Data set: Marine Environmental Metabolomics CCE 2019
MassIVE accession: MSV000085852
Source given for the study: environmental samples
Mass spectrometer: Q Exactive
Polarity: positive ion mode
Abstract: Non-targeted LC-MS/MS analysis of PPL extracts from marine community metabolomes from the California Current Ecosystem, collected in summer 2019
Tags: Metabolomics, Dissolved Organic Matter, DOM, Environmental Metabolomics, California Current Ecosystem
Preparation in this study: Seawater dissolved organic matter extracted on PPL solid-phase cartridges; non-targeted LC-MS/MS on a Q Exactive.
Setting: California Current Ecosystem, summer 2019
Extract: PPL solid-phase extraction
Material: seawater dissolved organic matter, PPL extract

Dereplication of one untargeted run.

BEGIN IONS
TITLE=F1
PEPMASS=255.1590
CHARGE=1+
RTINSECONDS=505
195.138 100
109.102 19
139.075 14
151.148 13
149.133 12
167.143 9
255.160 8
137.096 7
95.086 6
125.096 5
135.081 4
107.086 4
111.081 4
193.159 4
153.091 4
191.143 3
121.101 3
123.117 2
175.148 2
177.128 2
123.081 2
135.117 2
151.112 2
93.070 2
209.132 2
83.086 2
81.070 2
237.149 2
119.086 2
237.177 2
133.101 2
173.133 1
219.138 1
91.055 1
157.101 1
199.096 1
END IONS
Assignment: Main product ions: 195.138 C12H19O2+, 167.143 C11H19O+, 151.148 C11H19+, 149.133 C11H17+, 139.075 C8H11O2+, 109.102 C8H13+. Likely formula C14H22O4 ([M+H]+, ion C14H23O4+).

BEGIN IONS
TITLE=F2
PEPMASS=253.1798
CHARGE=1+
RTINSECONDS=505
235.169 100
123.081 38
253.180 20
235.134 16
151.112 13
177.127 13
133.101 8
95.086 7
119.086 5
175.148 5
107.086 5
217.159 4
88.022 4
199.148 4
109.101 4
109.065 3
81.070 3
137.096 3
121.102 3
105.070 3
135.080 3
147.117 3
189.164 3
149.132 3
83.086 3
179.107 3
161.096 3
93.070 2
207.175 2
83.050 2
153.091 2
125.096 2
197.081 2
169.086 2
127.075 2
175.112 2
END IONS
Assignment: Assigned ions: 235.169 C15H23O2+, 177.127 C12H17O+, 151.112 C10H15O+, 133.101 C10H13+, 123.081 C8H11O+, 95.086 C7H11+. Likely formula C15H24O3 ([M+H]+, ion C15H25O3+).
Ranked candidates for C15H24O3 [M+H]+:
0.06 9-(3,5-dimethylfuran-2-yl)-nonanoic acid, Cc1cc(C)c(CCCCCCCCC(=O)O)o1
0.04 3-Methyl-5-propyl-2-furanheptanoic acid, CCCc1cc(C)c(CCCCCCC(=O)O)o1
0.90 other

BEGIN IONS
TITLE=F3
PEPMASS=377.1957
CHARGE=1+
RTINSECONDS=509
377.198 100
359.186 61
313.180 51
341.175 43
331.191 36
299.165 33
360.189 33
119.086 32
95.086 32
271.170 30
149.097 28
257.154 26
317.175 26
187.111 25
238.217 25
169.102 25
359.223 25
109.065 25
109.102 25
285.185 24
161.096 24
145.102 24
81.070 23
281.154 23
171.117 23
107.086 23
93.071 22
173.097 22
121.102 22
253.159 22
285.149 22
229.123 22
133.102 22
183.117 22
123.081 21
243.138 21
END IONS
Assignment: Peaks explained: 359.186 C21H27O5+, 341.175 C21H25O4+, 313.180 C20H25O3+. Likely formula C21H28O6 ([M+H]+, ion C21H29O6+).

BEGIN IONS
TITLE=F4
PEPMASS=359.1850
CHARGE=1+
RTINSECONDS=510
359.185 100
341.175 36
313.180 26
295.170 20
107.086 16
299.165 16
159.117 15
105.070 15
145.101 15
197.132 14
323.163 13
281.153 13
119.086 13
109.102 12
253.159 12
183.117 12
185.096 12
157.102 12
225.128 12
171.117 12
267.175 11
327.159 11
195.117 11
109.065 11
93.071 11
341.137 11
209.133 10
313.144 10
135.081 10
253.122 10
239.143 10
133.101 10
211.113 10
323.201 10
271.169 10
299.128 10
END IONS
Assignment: Main product ions: 341.175 C21H25O4+, 313.180 C20H25O3+. Ion formula C21H27O5+; adduct and structure open.

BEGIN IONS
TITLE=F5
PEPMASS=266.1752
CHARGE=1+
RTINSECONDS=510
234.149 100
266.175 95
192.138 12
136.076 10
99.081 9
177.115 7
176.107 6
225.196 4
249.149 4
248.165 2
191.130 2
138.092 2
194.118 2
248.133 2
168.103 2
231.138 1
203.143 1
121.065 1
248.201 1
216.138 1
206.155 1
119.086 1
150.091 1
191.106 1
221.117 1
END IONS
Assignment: Fragments: 234.149 C14H20NO2+, 192.138 C12H18NO+. Ion formula C15H24NO3+; adduct and structure open.

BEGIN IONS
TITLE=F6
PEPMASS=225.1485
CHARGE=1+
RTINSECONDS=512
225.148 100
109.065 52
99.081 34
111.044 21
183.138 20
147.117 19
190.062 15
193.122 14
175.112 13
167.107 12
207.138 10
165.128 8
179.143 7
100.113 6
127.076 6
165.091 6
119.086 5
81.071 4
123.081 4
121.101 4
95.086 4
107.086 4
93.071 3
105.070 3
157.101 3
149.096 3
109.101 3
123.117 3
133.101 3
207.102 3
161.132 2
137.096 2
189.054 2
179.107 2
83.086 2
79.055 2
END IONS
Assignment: Main product ions: 109.065 C7H9O+, 99.081 C6H11O+. Ion formula C13H21O3+; adduct and structure open.

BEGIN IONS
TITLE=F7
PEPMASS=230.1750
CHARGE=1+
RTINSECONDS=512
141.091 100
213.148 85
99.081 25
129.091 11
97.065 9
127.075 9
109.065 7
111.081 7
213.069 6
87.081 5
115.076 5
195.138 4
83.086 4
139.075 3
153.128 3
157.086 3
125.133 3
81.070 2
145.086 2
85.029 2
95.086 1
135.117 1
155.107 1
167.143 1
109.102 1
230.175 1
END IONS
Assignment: Main product ions: 213.148 C12H21O3+, 141.091 C8H13O2+, 129.091 C7H13O2+, 99.081 C6H11O+. Ion formula C12H24NO3+; adduct and structure open.

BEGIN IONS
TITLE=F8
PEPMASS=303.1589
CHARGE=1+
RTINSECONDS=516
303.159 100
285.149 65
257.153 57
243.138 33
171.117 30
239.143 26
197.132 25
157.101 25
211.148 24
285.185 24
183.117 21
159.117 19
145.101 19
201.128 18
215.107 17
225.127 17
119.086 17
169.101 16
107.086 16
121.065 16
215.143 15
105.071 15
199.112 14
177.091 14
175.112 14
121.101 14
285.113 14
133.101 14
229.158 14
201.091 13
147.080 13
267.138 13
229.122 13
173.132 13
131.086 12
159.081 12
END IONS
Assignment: Fragments: 285.149 C18H21O3+, 257.153 C17H21O2+, 243.138 C16H19O2+. Ion formula C18H23O4+; adduct and structure open.

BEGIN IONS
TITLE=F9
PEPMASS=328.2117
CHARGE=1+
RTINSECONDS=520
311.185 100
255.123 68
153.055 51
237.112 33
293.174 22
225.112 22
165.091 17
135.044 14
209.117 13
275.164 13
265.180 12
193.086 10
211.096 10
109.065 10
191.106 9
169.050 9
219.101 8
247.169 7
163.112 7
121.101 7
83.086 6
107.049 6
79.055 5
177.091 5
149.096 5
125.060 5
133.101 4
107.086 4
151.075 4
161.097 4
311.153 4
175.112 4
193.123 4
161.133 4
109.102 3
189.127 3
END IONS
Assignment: Fragment formulas: 311.185 C17H27O5+, 255.123 C13H19O5+, 225.112 C12H17O4+, 153.055 C8H9O3+. Likely formula C17H26O5 ([M+NH4]+, ion C17H30NO5+).

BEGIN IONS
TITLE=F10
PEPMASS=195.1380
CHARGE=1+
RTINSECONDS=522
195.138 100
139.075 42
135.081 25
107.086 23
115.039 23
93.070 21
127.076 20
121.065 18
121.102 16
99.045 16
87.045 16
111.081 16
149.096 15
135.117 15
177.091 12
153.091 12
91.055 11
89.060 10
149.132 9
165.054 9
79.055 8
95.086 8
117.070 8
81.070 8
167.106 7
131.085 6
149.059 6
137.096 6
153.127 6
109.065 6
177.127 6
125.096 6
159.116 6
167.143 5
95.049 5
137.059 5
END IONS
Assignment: Ion formula C12H19O2+; adduct and structure open.

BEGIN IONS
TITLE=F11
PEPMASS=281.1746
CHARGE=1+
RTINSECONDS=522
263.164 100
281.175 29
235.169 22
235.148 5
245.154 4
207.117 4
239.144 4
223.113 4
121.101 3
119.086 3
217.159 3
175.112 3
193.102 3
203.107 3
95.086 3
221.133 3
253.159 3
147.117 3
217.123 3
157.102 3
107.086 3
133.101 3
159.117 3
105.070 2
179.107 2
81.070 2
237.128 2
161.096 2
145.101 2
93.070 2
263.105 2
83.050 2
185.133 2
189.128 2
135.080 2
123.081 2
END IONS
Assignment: Main product ions: 263.164 C16H23O3+, 245.154 C16H21O2+. Likely formula C16H24O4 ([M+H]+, ion C16H25O4+).

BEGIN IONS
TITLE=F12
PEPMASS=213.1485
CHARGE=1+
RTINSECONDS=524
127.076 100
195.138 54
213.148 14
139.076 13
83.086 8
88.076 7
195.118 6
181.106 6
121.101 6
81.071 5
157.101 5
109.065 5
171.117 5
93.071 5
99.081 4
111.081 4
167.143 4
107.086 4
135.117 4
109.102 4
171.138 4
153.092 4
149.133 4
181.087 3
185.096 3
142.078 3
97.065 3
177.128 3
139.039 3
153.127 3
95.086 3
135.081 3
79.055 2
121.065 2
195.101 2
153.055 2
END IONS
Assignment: Fragments: 195.138 C12H19O2+, 139.076 C8H11O2+, 127.076 C7H11O2+. Ion formula C12H21O3+; adduct and structure open.

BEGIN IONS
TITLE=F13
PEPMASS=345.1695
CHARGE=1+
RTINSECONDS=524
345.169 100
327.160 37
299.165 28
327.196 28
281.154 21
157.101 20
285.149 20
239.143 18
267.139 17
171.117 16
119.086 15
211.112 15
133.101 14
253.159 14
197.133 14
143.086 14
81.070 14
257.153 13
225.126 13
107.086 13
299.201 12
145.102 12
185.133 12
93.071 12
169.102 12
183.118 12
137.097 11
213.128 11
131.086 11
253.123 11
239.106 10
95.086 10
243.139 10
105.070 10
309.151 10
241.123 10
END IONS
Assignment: Peaks explained: 327.160 C20H23O4+, 299.165 C19H23O3+, 281.154 C19H21O2+, 157.101 C12H13+. Ion formula C20H25O5+; adduct and structure open.

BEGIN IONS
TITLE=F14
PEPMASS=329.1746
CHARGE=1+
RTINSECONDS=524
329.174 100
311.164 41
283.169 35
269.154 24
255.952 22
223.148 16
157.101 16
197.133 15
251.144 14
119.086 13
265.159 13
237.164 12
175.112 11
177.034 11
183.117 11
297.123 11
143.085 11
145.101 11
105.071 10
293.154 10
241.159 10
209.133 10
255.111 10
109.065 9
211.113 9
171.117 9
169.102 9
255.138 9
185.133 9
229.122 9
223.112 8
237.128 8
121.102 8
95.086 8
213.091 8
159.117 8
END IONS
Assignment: Fragment formulas: 311.164 C20H23O3+, 283.169 C19H23O2+, 269.154 C18H21O2+. Ion formula C20H25O4+; adduct and structure open.

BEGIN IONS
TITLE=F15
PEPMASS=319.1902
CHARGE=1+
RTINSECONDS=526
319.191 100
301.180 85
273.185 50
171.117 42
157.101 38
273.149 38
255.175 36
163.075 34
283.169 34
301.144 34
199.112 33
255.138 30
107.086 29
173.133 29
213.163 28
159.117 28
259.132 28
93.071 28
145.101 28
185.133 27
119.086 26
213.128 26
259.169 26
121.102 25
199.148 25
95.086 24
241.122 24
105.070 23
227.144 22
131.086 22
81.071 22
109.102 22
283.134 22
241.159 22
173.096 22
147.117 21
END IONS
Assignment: Peaks explained: 301.180 C19H25O3+, 273.185 C18H25O2+, 171.117 C13H15+, 157.101 C12H13+. Ion formula C19H27O4+; adduct and structure open.

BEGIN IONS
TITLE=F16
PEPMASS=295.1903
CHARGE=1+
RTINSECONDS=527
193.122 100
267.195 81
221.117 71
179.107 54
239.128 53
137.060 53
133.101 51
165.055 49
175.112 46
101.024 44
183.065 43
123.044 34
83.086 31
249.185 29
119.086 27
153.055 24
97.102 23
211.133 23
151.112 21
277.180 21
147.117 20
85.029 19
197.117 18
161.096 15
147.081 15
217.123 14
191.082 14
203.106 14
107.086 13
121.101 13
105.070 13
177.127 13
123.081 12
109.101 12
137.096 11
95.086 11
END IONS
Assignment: Ion formula C17H27O4+; adduct and structure open.

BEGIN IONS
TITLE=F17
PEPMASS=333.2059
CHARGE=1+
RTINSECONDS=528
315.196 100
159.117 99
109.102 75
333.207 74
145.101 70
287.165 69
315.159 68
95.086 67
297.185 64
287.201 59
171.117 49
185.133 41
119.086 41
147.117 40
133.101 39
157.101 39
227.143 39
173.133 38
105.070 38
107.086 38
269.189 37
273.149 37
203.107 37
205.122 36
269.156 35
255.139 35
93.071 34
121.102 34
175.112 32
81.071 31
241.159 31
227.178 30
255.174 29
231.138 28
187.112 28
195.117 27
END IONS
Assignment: Peaks explained: 315.196 C20H27O3+, 159.117 C12H15+, 109.102 C8H13+. Level 3: related to the [M+H-H2O]+ ion of 7-hydroxy-10-(hydroxymethyl)-4,8,11,15-tetramethylbicyclo[11.2.0]pentadeca-4,8,14-trien-6-one, CC1=CC(=O)C(O)C(C)=CC(CO)C(C)CC2C=C(C)C2CC1, with +O2 (+31.9898 Da). Ion formula C20H29O4+. The link is tentative.

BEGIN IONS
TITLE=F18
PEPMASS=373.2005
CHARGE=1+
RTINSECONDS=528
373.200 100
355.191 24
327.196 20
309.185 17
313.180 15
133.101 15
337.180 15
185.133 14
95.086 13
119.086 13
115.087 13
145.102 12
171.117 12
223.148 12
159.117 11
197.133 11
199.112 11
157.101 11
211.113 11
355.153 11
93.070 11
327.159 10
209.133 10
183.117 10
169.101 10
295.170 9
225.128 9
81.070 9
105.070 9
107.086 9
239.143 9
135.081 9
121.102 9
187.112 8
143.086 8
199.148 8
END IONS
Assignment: Assigned ions: 355.191 C22H27O4+, 327.196 C21H27O3+. Ion formula C22H29O5+; adduct and structure open.
